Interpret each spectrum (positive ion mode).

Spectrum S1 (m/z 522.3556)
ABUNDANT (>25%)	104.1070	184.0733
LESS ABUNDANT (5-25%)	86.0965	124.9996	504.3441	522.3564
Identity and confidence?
Lipid: LPC 18:1 (C26H52NO7P, [M+H]+). Observed at 310 s.
Peak formulas, by exact mass: 86.0965 C5H12N+; 104.1070 C5H14NO+; 124.9996 C2H6O4P+; 184.0733 C5H15NO4P+; 504.3441 C26H51NO6P+ (loss of H2O); 522.3564 precursor

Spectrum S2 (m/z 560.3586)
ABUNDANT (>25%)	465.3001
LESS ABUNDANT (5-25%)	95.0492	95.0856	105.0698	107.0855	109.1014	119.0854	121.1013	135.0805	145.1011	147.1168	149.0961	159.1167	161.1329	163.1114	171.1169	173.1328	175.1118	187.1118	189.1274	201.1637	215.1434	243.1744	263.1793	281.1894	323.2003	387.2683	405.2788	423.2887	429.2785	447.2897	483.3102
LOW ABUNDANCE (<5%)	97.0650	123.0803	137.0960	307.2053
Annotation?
Ion C32H50NO7+, likely [M+NH4]+ of C32H46O7; structure open. Likely class: Steroids and steroid derivatives. Confidence 0.99. Observed at 310 s.
Ranked candidates for C32H46O7 [M+NH4]+: CC(=O)OC(C)(C)C=CC(=O)C(C)(O)C1C(O)CC2(C)C3CC=C4C(C=C(O)CC4(C)C)C3(C)C(=O)CC12C, p=0.09; 16-deoxycucurbitacin B, CC(=O)OC(C)(C)C=CC(=O)C(C)(O)C1CCC2(C)C3CC=C4C(CC(O)C(=O)C4(C)C)C3(C)C(=O)CC12C, p=0.04; CC(=O)OC(C)(C)C=CC(=O)C(C)C1C(O)CC2(C)C3CC=C4C(CC(O)C(=O)C4(C)C)C3(C)C(=O)CC12C (in silico), p=0.03; something else, p=0.84
Peak formulas, by exact mass: 95.0492 C6H7O+; 95.0856 C7H11+; 97.0650 C6H9O+; 105.0698 C8H9+; 107.0855 C8H11+; 109.1014 C8H13+; 119.0854 C9H11+; 123.0803 C8H11O+; 135.0805 C9H11O+; 137.0960 C9H13O+; 145.1011 C11H13+; 147.1168 C11H15+; 149.0961 C10H13O+; 159.1167 C12H15+; 161.1329 C12H17+; 163.1114 C11H15O+; 171.1169 C13H15+; 173.1328 C13H17+; 175.1118 C12H15O+; 187.1118 C13H15O+; 189.1274 C13H17O+; 201.1637 C15H21+; 215.1434 C15H19O+; 243.1744 C17H23O+; 263.1793 C20H23+; 281.1894 C20H25O+; 307.2053 C22H27O+; 323.2003 C22H27O2+; 423.2887 C28H39O3+; 429.2785 C30H37O2+; 447.2897 C30H39O3+; 465.3001 C30H41O4+ (loss of C2H9NO3); 483.3102 C30H43O5+ (loss of C2H7NO2)

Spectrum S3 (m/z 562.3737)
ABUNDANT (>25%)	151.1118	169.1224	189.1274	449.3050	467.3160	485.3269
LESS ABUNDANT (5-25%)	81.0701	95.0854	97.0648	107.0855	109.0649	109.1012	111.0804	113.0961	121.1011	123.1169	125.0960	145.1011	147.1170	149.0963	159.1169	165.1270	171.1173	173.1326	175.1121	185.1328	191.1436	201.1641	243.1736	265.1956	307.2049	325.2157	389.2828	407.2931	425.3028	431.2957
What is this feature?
Ion C32H52NO7+, likely [M+NH4]+ of C32H48O7; structure open. Likely class: Steroids and steroid derivatives. Confidence 0.99. Observed at 311 s.
Ranked candidates for C32H48O7 [M+NH4]+: CC(=O)OC(C)(C)CCC(=O)C(C)(O)C1C(O)CC2(C)C3CC=C4C(CCC(=O)C4(C)C)C3(C)C(=O)CC12C, p=0.45; CC(=O)OC(C)(C)C=CC(=O)C(C)(O)C1C(O)CC2(C)C3CC=C4C(CC(=O)C(O)C4(C)C)C3(C)CCC12C, p=0.04; something else, p=0.51
Peak formulas, by exact mass: 81.0701 C6H9+; 95.0854 C7H11+; 97.0648 C6H9O+; 107.0855 C8H11+; 109.0649 C7H9O+; 109.1012 C8H13+; 111.0804 C7H11O+; 113.0961 C7H13O+; 123.1169 C9H15+; 125.0960 C8H13O+; 145.1011 C11H13+; 147.1170 C11H15+; 149.0963 C10H13O+; 151.1118 C10H15O+; 159.1169 C12H15+; 165.1270 C11H17O+; 169.1224 C10H17O2+; 171.1173 C13H15+; 173.1326 C13H17+; 175.1121 C12H15O+; 185.1328 C14H17+; 189.1274 C13H17O+; 191.1436 C13H19O+; 201.1641 C15H21+; 243.1736 C17H23O+; 265.1956 C20H25+; 307.2049 C22H27O+; 325.2157 C22H29O2+; 431.2957 C30H39O2+; 449.3050 C30H41O3+; 467.3160 C30H43O4+ (loss of C2H9NO3); 485.3269 C30H45O5+ (loss of C2H7NO2)

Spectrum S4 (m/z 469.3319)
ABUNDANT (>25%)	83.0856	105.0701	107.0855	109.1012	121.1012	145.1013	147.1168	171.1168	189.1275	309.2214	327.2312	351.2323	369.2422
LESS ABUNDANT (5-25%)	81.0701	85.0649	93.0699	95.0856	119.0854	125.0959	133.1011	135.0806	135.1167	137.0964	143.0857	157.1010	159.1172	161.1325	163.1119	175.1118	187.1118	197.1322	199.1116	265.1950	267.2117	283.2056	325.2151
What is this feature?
Ion formula C30H45O4+; adduct and structure open. Likely class: Steroids and steroid derivatives. Confidence 1.00. Observed at 312 s.
Peak formulas, by exact mass: 81.0701 C6H9+; 83.0856 C6H11+; 85.0649 C5H9O+; 93.0699 C7H9+; 95.0856 C7H11+; 105.0701 C8H9+; 107.0855 C8H11+; 109.1012 C8H13+; 119.0854 C9H11+; 125.0959 C8H13O+; 133.1011 C10H13+; 135.0806 C9H11O+; 135.1167 C10H15+; 137.0964 C9H13O+; 143.0857 C11H11+; 145.1013 C11H13+; 147.1168 C11H15+; 157.1010 C12H13+; 159.1172 C12H15+; 161.1325 C12H17+; 163.1119 C11H15O+; 171.1168 C13H15+; 175.1118 C12H15O+; 187.1118 C13H15O+; 189.1275 C13H17O+; 197.1322 C15H17+; 199.1116 C14H15O+; 265.1950 C20H25+; 267.2117 C20H27+; 283.2056 C20H27O+; 309.2214 C22H29O+; 325.2151 C22H29O2+; 327.2312 C22H31O2+; 351.2323 C24H31O2+; 369.2422 C24H33O3+

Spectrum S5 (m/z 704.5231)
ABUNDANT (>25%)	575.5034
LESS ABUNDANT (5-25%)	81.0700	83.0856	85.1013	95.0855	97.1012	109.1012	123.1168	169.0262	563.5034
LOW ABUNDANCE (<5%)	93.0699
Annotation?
Ion formula C38H75NO8P+; adduct and structure open. Likely class: Glycerophospholipids. Confidence 1.00. Observed at 314 s.
Peak formulas, by exact mass: 81.0700 C6H9+; 83.0856 C6H11+; 85.1013 C6H13+; 93.0699 C7H9+; 95.0855 C7H11+; 97.1012 C7H13+; 109.1012 C8H13+; 123.1168 C9H15+; 169.0262 C4H10O5P+; 563.5034 C36H67O4+; 575.5034 C37H67O4+

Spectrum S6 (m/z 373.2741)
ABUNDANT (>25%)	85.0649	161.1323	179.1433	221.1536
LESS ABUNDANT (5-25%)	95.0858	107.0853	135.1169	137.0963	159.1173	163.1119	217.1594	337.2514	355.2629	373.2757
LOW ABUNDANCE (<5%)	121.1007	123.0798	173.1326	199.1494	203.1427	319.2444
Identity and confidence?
Ion formula C24H37O3+; adduct and structure open. Likely class: Steroids and steroid derivatives. Confidence 0.99. Observed at 315 s.
Peak formulas, by exact mass: 85.0649 C5H9O+; 95.0858 C7H11+; 107.0853 C8H11+; 123.0798 C8H11O+; 135.1169 C10H15+; 137.0963 C9H13O+; 159.1173 C12H15+; 161.1323 C12H17+; 163.1119 C11H15O+; 173.1326 C13H17+; 179.1433 C12H19O+; 203.1427 C14H19O+; 217.1594 C15H21O+; 221.1536 C14H21O2+; 337.2514 C24H33O+ (loss of 2 H2O); 355.2629 C24H35O2+ (loss of H2O); 373.2757 precursor

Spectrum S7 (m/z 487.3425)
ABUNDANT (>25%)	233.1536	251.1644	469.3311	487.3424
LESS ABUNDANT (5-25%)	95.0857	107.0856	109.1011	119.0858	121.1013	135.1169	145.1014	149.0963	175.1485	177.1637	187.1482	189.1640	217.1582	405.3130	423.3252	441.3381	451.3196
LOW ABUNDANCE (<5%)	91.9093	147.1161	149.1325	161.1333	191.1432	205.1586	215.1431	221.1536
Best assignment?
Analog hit: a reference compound | CC(=CCCC(CO)C1CCC2(C)C3=C(CCC12C)C1(C)CCC(=O)C(C)(C)C1CC3)C(=O)O | [M+H]+ | delta +15.9949 | +O. That gives C30H46O5 ([M+H]+). The link is tentative. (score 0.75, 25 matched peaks). Observed at 317 s.
Peak formulas, by exact mass: 95.0857 C7H11+; 107.0856 C8H11+; 109.1011 C8H13+; 119.0858 C9H11+; 135.1169 C10H15+; 145.1014 C11H13+; 147.1161 C11H15+; 149.0963 C10H13O+; 149.1325 C11H17+; 161.1333 C12H17+; 175.1485 C13H19+; 187.1482 C14H19+; 189.1640 C14H21+; 191.1432 C13H19O+; 205.1586 C14H21O+; 215.1431 C15H19O+; 217.1582 C15H21O+; 221.1536 C14H21O2+; 233.1536 C15H21O2+; 251.1644 C15H23O3+; 423.3252 C29H43O2+ (loss of CH2O2 + H2O); 451.3196 C30H43O3+ (loss of 2 H2O); 469.3311 C30H45O4+ (loss of H2O); 487.3424 precursor

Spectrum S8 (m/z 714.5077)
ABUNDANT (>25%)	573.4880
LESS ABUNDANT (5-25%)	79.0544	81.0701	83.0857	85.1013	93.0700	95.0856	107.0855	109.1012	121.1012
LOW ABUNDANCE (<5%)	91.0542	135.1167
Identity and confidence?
PE 34:3, C39H72NO8P, [M+H]+; phosphatidylethanolamine by its class-specific fragments. Sum composition; the individual chains are not resolved. Observed at 318 s.
Peak formulas, by exact mass: 79.0544 C6H7+; 81.0701 C6H9+; 83.0857 C6H11+; 85.1013 C6H13+; 91.0542 C7H7+; 93.0700 C7H9+; 95.0856 C7H11+; 107.0855 C8H11+; 109.1012 C8H13+; 135.1167 C10H15+; 573.4880 C37H65O4+

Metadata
Organism or sample type: Cucumis melo
MS platform: Q Exactive
This injection: time: 5 days; material: root, start section; treatment: Bacillus velezensis FZB42
Title: bacterized roots
Repository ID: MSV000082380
